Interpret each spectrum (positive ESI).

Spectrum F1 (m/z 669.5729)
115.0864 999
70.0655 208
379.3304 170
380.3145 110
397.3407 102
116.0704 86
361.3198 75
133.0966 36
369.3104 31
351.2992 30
Likely formula C39H76N2O6 ([M+H]+, ion C39H77N2O6+). Class: Carboxylic acids and derivatives. tR 22.9 min.
Peak formulas, by exact mass: 397.3407 = C23H45N2O3+ | 380.3145 = C23H42NO3+ | 379.3304 = C23H43N2O2+ | 361.3198 = C23H41N2O+ | 116.0704 = C5H10NO2+ | 115.0864 = C5H11N2O+ | 70.0655 = C4H8N+
Ranked candidates for C39H76N2O6 [M+H]+: CCCCCCCCCCCCCCCC(CC(=O)NC(CCCN)C(=O)O)OC(=O)CC(O)CCCCCCCCCCCCC (in silico): 0.06 | CC(C)CCCCCCCCCCCC(O)CC(=O)OC(CCCCCCCCCCCC(C)C)CC(=O)NC(CCCN)C(=O)O (in silico): 0.04 | other: 0.90

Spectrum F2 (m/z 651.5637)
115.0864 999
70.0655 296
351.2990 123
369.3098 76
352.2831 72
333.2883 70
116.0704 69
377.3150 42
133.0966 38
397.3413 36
Likely formula C39H74N2O5 ([M+H]+, ion C39H75N2O5+). Class: Carboxylic acids and derivatives. tR 23.1 min.
Peak formulas, by exact mass: 377.3150 = C23H41N2O2+ | 369.3098 = C21H41N2O3+ | 352.2831 = C21H38NO3+ | 351.2990 = C21H39N2O2+ | 333.2883 = C21H37N2O+ | 116.0704 = C5H10NO2+ | 115.0864 = C5H11N2O+ | 70.0655 = C4H8N+
Ranked candidates for C39H74N2O5 [M+H]+: CCCCCCCCC=CCCCCCCCC(=O)OC(CCCCCCCCCCCCC)CC(=O)NC(CCCN)C(=O)O (in silico): 0.09 | CCCCCCCCC=CCCCCCCCC(=O)OC(CCCCCCCC)CCCCCCC(=O)NC(CCCN)C(=O)O: 0.07 | other: 0.84

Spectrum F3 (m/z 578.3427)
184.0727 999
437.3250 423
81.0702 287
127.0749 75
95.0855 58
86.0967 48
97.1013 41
The ion is C28H53NO9P+. tR 23.1 min.
Peak formulas, by exact mass: 437.3250 = C26H45O5+ (loss of C2H8NO4P) | 184.0727 = C5H15NO4P+ | 127.0749 = C7H11O2+ | 97.1013 = C7H13+ | 95.0855 = C7H11+ | 86.0967 = C5H12N+ | 81.0702 = C6H9+

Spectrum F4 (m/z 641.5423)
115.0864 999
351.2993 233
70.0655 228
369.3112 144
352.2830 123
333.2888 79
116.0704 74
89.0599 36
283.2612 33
Likely formula C37H72N2O6 ([M+H]+, ion C37H73N2O6+). tR 22.8 min.
Peak formulas, by exact mass: 369.3112 = C21H41N2O3+ | 352.2830 = C21H38NO3+ | 351.2993 = C21H39N2O2+ | 333.2888 = C21H37N2O+ | 116.0704 = C5H10NO2+ | 115.0864 = C5H11N2O+ | 70.0655 = C4H8N+
Ranked candidates for C37H72N2O6 [M+H]+: CCCCCCCCCCCCCC(O)CC(=O)OC(CCCCCCCCCCCCC)CC(=O)NC(CCCN)C(=O)O (in silico): 0.12 | CC(C)CCCCCCCCCCC(O)CC(=O)OC(CCCCCCCCCCC(C)C)CC(=O)NC(CCCN)C(=O)O (in silico): 0.05 | other: 0.83

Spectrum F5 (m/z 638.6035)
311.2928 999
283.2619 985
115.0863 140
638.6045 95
The ion is C40H80NO4+. tR 22.9 min.
Peak formulas, by exact mass: 638.6045 = precursor | 311.2928 = C20H39O2+ | 283.2619 = C18H35O2+

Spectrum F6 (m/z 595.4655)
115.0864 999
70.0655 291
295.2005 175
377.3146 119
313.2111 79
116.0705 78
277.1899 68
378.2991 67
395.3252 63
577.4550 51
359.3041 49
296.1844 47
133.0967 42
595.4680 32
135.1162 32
Likely formula C34H62N2O6 ([M+H]+, ion C34H63N2O6+). tR 23.1 min.
Peak formulas, by exact mass: 595.4680 = precursor | 577.4550 = C34H61N2O5+ (loss of H2O) | 395.3252 = C23H43N2O3+ | 378.2991 = C23H40NO3+ | 377.3146 = C23H41N2O2+ | 359.3041 = C23H39N2O+ | 313.2111 = C16H29N2O4+ | 296.1844 = C16H26NO4+ | 295.2005 = C16H27N2O3+ | 277.1899 = C16H25N2O2+ | 133.0967 = C5H13N2O2+ | 116.0705 = C5H10NO2+ | 115.0864 = C5H11N2O+ | 70.0655 = C4H8N+

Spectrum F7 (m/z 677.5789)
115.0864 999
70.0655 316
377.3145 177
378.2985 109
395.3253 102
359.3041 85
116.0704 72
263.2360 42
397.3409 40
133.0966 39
Likely formula C41H76N2O5 ([M+H]+, ion C41H77N2O5+). Class: Carboxylic acids and derivatives. tR 22.9 min.
Peak formulas, by exact mass: 395.3253 = C23H43N2O3+ | 378.2985 = C23H40NO3+ | 377.3145 = C23H41N2O2+ | 359.3041 = C23H39N2O+ | 263.2360 = C18H31O+ | 116.0704 = C5H10NO2+ | 115.0864 = C5H11N2O+ | 70.0655 = C4H8N+
Ranked candidates for C41H76N2O5 [M+H]+: CCCCCCCCC=CCCCCCCCC(=O)OC(C=CCCCCCCCC)CCCCCCC(=O)NC(CCCN)C(=O)O: 0.06 | CCCCCCCCC=CCCCCCCCC(=O)OC(CCCCCC=CCCCCCCCC)CC(=O)NC(CCCN)C(=O)O (in silico): 0.05 | other: 0.89

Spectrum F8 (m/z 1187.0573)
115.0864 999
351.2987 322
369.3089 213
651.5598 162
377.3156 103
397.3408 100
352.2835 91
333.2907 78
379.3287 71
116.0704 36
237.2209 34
No annotation. tR 23.0 min.

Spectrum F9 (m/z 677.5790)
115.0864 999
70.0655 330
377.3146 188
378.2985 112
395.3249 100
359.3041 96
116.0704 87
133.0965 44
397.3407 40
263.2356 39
Likely formula C41H76N2O5 ([M+H]+, ion C41H77N2O5+). tR 23.1 min.
Peak formulas, by exact mass: 397.3407 = C23H45N2O3+ | 395.3249 = C23H43N2O3+ | 378.2985 = C23H40NO3+ | 377.3146 = C23H41N2O2+ | 359.3041 = C23H39N2O+ | 133.0965 = C5H13N2O2+ | 116.0704 = C5H10NO2+ | 115.0864 = C5H11N2O+ | 70.0655 = C4H8N+
Ranked candidates for C41H76N2O5 [M+H]+: CCCCCCCCC=CCCCCCCCC(=O)OC(C=CCCCCCCCC)CCCCCCC(=O)NC(CCCN)C(=O)O: 0.06 | CCCCCCCCC=CCCCCCCCC(=O)OC(CCCCCC=CCCCCCCCC)CC(=O)NC(CCCN)C(=O)O (in silico): 0.05 | other: 0.89

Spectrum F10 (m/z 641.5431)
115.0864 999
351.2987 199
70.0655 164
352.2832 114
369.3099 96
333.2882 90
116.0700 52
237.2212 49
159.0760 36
Likely formula C37H72N2O6 ([M+H]+, ion C37H73N2O6+). tR 23.2 min.
Peak formulas, by exact mass: 369.3099 = C21H41N2O3+ | 352.2832 = C21H38NO3+ | 351.2987 = C21H39N2O2+ | 237.2212 = C16H29O+ | 116.0700 = C5H10NO2+ | 115.0864 = C5H11N2O+ | 70.0655 = C4H8N+
Ranked candidates for C37H72N2O6 [M+H]+: CCCCCCCCCCCCCC(O)CC(=O)OC(CCCCCCCCCCCCC)CC(=O)NC(CCCN)C(=O)O (in silico): 0.12 | CC(C)CCCCCCCCCCC(O)CC(=O)OC(CCCCCCCCCCC(C)C)CC(=O)NC(CCCN)C(=O)O (in silico): 0.05 | other: 0.83

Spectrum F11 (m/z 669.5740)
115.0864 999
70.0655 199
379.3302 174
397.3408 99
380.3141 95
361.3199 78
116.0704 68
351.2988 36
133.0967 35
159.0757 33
Likely formula C39H76N2O6 ([M+H]+, ion C39H77N2O6+). Class: Carboxylic acids and derivatives. tR 23.1 min.
Peak formulas, by exact mass: 397.3408 = C23H45N2O3+ | 380.3141 = C23H42NO3+ | 379.3302 = C23H43N2O2+ | 361.3199 = C23H41N2O+ | 116.0704 = C5H10NO2+ | 115.0864 = C5H11N2O+ | 70.0655 = C4H8N+
Ranked candidates for C39H76N2O6 [M+H]+: CCCCCCCCCCCCCCCC(CC(=O)NC(CCCN)C(=O)O)OC(=O)CC(O)CCCCCCCCCCCCC (in silico): 0.06 | CC(C)CCCCCCCCCCCC(O)CC(=O)OC(CCCCCCCCCCCC(C)C)CC(=O)NC(CCCN)C(=O)O (in silico): 0.04 | other: 0.90

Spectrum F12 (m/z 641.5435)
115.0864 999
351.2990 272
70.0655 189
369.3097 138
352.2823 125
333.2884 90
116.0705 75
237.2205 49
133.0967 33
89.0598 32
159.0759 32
Likely formula C37H72N2O6 ([M+H]+, ion C37H73N2O6+). tR 23.0 min.
Peak formulas, by exact mass: 369.3097 = C21H41N2O3+ | 351.2990 = C21H39N2O2+ | 333.2884 = C21H37N2O+ | 237.2205 = C16H29O+ | 116.0705 = C5H10NO2+ | 115.0864 = C5H11N2O+ | 70.0655 = C4H8N+
Ranked candidates for C37H72N2O6 [M+H]+: CCCCCCCCCCCCCC(O)CC(=O)OC(CCCCCCCCCCCCC)CC(=O)NC(CCCN)C(=O)O (in silico): 0.12 | CC(C)CCCCCCCCCCC(O)CC(=O)OC(CCCCCCCCCCC(C)C)CC(=O)NC(CCCN)C(=O)O (in silico): 0.05 | other: 0.83

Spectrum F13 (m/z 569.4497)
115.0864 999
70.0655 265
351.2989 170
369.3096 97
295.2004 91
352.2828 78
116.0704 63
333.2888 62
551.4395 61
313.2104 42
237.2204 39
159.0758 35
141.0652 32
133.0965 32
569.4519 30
Likely formula C32H60N2O6 ([M+H]+, ion C32H61N2O6+). Class: Carboxylic acids and derivatives. tR 22.9 min.
Peak formulas, by exact mass: 569.4519 = precursor | 551.4395 = C32H59N2O5+ (loss of H2O) | 369.3096 = C21H41N2O3+ | 352.2828 = C21H38NO3+ | 351.2989 = C21H39N2O2+ | 333.2888 = C21H37N2O+ | 295.2004 = C16H27N2O3+ | 116.0704 = C5H10NO2+ | 115.0864 = C5H11N2O+ | 70.0655 = C4H8N+

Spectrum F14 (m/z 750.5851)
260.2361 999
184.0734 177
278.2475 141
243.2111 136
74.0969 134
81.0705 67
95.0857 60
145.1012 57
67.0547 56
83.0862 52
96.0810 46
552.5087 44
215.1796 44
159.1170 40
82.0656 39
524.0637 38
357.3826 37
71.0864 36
The ion is C44H80NO8+. tR 22.9 min.
Peak formulas, by exact mass: 278.2475 = C18H32NO+ | 260.2361 = C18H30N+ | 243.2111 = C18H27+ | 215.1796 = C16H23+ | 184.0734 = C9H12O4+• | 145.1012 = C11H13+ | 96.0810 = C6H10N+ | 95.0857 = C7H11+ | 83.0862 = C6H11+ | 81.0705 = C6H9+ | 74.0969 = C4H12N+ | 67.0547 = C5H7+

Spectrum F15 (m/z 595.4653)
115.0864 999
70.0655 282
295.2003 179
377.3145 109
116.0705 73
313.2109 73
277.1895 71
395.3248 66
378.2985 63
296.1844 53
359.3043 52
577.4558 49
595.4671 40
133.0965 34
Likely formula C34H62N2O6 ([M+H]+, ion C34H63N2O6+). tR 22.9 min.
Peak formulas, by exact mass: 595.4671 = precursor | 577.4558 = C34H61N2O5+ (loss of H2O) | 395.3248 = C23H43N2O3+ | 378.2985 = C23H40NO3+ | 377.3145 = C23H41N2O2+ | 359.3043 = C23H39N2O+ | 313.2109 = C16H29N2O4+ | 296.1844 = C16H26NO4+ | 295.2003 = C16H27N2O3+ | 277.1895 = C16H25N2O2+ | 116.0705 = C5H10NO2+ | 115.0864 = C5H11N2O+ | 70.0655 = C4H8N+

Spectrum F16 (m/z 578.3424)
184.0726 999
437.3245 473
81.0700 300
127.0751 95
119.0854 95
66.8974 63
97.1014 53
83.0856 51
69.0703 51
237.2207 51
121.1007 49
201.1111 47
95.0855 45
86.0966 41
The ion is C28H53NO9P+. tR 22.9 min.
Peak formulas, by exact mass: 437.3245 = C26H45O5+ (loss of C2H8NO4P) | 237.2207 = C16H29O+ | 201.1111 = C10H17O4+ | 184.0726 = C5H15NO4P+ | 127.0751 = C7H11O2+ | 121.1007 = C9H13+ | 119.0854 = C9H11+ | 97.1014 = C7H13+ | 95.0855 = C7H11+ | 86.0966 = C5H12N+ | 83.0856 = C6H11+ | 81.0700 = C6H9+ | 69.0703 = C5H9+

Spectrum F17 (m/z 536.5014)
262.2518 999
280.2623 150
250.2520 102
Likely formula C34H65NO3 ([M+H]+, ion C34H66NO3+). tR 23.0 min.
Peak formulas, by exact mass: 280.2623 = C18H34NO+ | 262.2518 = C18H32N+ | 250.2520 = C17H32N+

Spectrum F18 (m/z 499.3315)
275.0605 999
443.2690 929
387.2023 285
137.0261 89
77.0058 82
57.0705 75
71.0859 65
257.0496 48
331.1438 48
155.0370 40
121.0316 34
Unknown. tR 23.0 min.

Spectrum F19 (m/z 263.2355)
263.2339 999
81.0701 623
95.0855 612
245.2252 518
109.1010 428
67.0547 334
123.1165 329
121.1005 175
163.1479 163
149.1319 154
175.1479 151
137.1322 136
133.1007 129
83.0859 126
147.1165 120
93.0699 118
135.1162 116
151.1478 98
No confident match or formula. tR 23.0 min.

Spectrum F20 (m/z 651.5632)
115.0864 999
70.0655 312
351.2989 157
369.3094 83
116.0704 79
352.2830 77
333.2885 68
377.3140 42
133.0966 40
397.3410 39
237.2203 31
Likely formula C39H74N2O5 ([M+H]+, ion C39H75N2O5+). tR 22.9 min.
Peak formulas, by exact mass: 369.3094 = C21H41N2O3+ | 352.2830 = C21H38NO3+ | 351.2989 = C21H39N2O2+ | 333.2885 = C21H37N2O+ | 133.0966 = C5H13N2O2+ | 116.0704 = C5H10NO2+ | 115.0864 = C5H11N2O+ | 70.0655 = C4H8N+
Ranked candidates for C39H74N2O5 [M+H]+: CCCCCCCCC=CCCCCCCCC(=O)OC(CCCCCCCCCCCCC)CC(=O)NC(CCCN)C(=O)O (in silico): 0.09 | CCCCCCCCC=CCCCCCCCC(=O)OC(CCCCCCCC)CCCCCCC(=O)NC(CCCN)C(=O)O: 0.07 | other: 0.84

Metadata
Organism: Polaribacter porphyrae
Acquired on: Q Exactive Plus
Preparation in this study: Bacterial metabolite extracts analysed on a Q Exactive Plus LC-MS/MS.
Material: bacterial metabolite extract
Setting: Wadden Sea isolate
Title: microbeMASST submission MPI Bremen
Tags: Bacteria, Metabolite extract
Accession: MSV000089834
